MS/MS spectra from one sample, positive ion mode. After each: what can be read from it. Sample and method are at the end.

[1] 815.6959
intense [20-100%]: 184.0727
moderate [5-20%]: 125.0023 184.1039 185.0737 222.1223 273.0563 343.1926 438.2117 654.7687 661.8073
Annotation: Level 3: SM 42:1;O2 | C47H95N2O6P | [M+H]+. RT = 353 s.
Peaks: 184.0727 C5H15NO4P+

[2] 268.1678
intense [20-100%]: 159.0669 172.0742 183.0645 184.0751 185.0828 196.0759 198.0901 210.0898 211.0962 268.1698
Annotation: Formula only (level 4): C18H21NO, [M+H]+. RT = 379 s.
Peaks: 159.0669 C10H9NO+• | 172.0742 C11H10NO+ (loss of C7H12) | 184.0751 C12H10NO+ (loss of C6H12) | 185.0828 C12H11NO+• | 196.0759 C13H10NO+ (loss of C5H12) | 198.0901 C13H12NO+ (loss of C5H10) | 210.0898 C14H12NO+ (loss of C4H10) | 268.1698 C18H22NO+ precursor

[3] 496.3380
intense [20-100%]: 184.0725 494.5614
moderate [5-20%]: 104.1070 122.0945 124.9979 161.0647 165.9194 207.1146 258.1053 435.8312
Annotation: LPC 16:0, C24H50NO7P, [M+H]+; lysophosphatidylcholine by its class-specific fragments. The spectrum gives chain length, not branching or attachment site. RT = 384 s.
Peaks: 104.1070 C5H14NO+ | 184.0725 C5H15NO4P+

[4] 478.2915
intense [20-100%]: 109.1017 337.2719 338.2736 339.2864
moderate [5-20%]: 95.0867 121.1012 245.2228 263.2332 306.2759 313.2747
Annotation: Fragments are those of a lysophosphatidylethanolamine. Mass fits LPE 18:2, C23H44NO7P, as [M+H]+. The chain is known only by its carbons and double bonds. RT = 390 s.
Peaks: 109.1017 C8H13+ | 121.1012 C9H13+ | 306.2759 C20H36NO+ | 337.2719 C21H37O3+ | 339.2864 C21H39O3+

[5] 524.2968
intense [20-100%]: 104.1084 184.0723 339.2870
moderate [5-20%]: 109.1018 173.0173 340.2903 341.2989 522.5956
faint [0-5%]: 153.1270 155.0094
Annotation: Lipid LPS 18:1 (C24H46NO9P, [M+H]+); chains and positions are not fixed. Confidence 0.93. RT = 403 s.
Peaks: 109.1018 C8H13+ | 153.1270 C10H17O+ | 155.0094 C3H8O5P+ | 184.0723 C5H15NO4P+ | 339.2870 C21H39O3+

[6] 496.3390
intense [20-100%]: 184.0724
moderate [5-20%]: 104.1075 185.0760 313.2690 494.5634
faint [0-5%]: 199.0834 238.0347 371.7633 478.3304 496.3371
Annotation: LPC 16:0, C24H50NO7P, [M+H]+; lysophosphatidylcholine by its class-specific fragments. The spectrum gives chain length, not branching or attachment site. RT = 407 s.
Peaks: 104.1075 C5H14NO+ | 184.0724 C5H15NO4P+ | 478.3304 C24H49NO6P+ (loss of H2O) | 496.3371 C24H51NO7P+ precursor

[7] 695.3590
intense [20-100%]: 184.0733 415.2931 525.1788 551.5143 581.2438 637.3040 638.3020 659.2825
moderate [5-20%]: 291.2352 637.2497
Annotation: Best formula C39H44F2N8O2 as [M+H]+; not identified further. RT = 507 s.
Peaks: 291.2352 C14H29F2N4+ | 525.1788 C29H23F2N6O2+ | 581.2438 C33H31F2N6O2+ | 637.3040 C37H39F2N6O2+ (loss of C2H6N2) | 638.3020 C36H38F2N7O2+ (loss of C3H7N)

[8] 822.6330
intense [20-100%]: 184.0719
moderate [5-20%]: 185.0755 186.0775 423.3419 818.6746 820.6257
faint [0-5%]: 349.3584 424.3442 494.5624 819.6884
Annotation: ether phosphatidylcholine; PC O-40:5; C48H88NO7P; [M+H]+. Only the total of carbons and double bonds is known. RT = 530 s.
Peaks: 184.0719 C5H15NO4P+ | 494.5624 C34H72N+

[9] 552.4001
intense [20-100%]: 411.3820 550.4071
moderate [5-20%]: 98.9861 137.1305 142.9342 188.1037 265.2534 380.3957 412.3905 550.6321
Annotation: Fragments are those of a lysophosphatidylethanolamine. Mass fits LPE 23:0, C28H58NO7P, as [M+H]+. The spectrum gives chain length, not branching or attachment site. RT = 531 s.
Peaks: 265.2534 C18H33O+ | 411.3820 C26H51O3+

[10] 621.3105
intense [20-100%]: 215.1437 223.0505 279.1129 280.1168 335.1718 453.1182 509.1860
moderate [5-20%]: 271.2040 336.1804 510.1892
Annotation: Likely formula C33H50O7P2 ([M+H]+, ion C33H51O7P2+). Confidence 0.95. RT = 567 s.
Peaks: 215.1437 C15H19O+ | 223.0505 C11H12O3P+ | 271.2040 C19H27O+ | 335.1718 C12H33O6P2+ | 453.1182 C21H27O7P2+ | 509.1860 C25H35O7P2+
Possible structures for C33H50O7P2 [M+H]+ (probability): CC(C)(C)c1ccc(OP2OCC3(CO2)COP(=O)(Oc2ccc(C(C)(C)C)cc2C(C)(C)C)OC3)c(C(C)(C)C)c1: 0.45 | something else: 0.55

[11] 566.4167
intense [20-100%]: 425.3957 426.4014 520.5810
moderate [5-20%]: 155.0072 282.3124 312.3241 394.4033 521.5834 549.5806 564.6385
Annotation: LPE 24:0, C29H60NO7P, [M+H]+; lysophosphatidylethanolamine by its class-specific fragments. RT = 570 s.
Peaks: 312.3241 C20H42NO+ | 394.4033 C26H52NO+ | 425.3957 C27H53O3+

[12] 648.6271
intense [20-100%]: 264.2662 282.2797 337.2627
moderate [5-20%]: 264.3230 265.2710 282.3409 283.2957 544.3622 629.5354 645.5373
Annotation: [M+H]+ of Cer 18:1;O2/24:1, C42H81NO3 (rule-based lipid annotation). Double-bond positions are not determined. RT = 596 s.
Peaks: 264.2662 C18H34N+ | 282.2797 C18H36NO+

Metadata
Sample origin: Homo sapiens
MS platform: maXis
Clinical group: cystic fibrosis
Dose: pH 7
Treatment: culture in medium at set pH
Material: cystic fibrosis sputum
Project: WinCF pH Experiment Dec 2015
Keywords: Cystic Fibrosis
